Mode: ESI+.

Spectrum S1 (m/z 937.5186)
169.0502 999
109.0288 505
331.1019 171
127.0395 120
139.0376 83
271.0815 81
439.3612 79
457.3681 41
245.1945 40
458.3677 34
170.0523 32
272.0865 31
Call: The ion is C49H77O17+. Class: Prenol lipids. Retention time: 400 s.
Annotated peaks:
m/z 457.3681 C30H49O3+
m/z 331.1019 C14H19O9+
m/z 271.0815 C12H15O7+
m/z 169.0502 C8H9O4+
m/z 127.0395 C6H7O3+
m/z 109.0288 C6H5O2+

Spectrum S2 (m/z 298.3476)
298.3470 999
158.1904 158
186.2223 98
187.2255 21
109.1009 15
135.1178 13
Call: The ion is C20H44N+. Class: Organonitrogen compounds. Retention time: 406 s.
Annotated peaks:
m/z 298.3470 precursor
m/z 186.2223 C12H28N+
m/z 158.1904 C10H24N+

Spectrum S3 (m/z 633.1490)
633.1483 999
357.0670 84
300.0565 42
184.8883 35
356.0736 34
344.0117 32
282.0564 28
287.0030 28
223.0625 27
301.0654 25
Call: Not annotated. Retention time: 543 s.

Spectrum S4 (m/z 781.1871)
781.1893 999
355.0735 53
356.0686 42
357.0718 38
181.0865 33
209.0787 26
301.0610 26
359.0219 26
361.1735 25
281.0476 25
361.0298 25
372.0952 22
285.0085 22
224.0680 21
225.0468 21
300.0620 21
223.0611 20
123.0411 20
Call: Not annotated. Retention time: 603 s.

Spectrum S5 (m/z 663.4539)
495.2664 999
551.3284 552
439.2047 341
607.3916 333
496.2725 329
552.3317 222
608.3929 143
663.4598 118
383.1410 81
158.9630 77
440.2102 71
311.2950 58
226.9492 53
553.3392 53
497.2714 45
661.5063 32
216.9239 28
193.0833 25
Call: [M+H]+, C42H63O4P, CC(C)(C)c1ccc(OP(=O)(Oc2ccc(C(C)(C)C)cc2C(C)(C)C)Oc2ccc(C(C)(C)C)cc2C(C)(C)C)c(C(C)(C)C)c1, Tris(2,4-di-tert-butylphenyl)phosphate [level 2]. Belongs to Organic phosphoric acids and derivatives. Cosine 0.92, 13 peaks. Retention time: 680 s.
Annotated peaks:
m/z 663.4598 precursor
m/z 607.3916 C38H56O4P+ (C4H8 lost)
m/z 551.3284 C34H48O4P+
m/z 495.2664 C30H40O4P+
m/z 439.2047 C26H32O4P+
m/z 383.1410 C22H24O4P+

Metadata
Organism: Acinonyx jubatus
Acquired on: maXis
Health: healthy
Material: feces
Time: DAY 25
Method: C18 positive ESI maXis
Dataset: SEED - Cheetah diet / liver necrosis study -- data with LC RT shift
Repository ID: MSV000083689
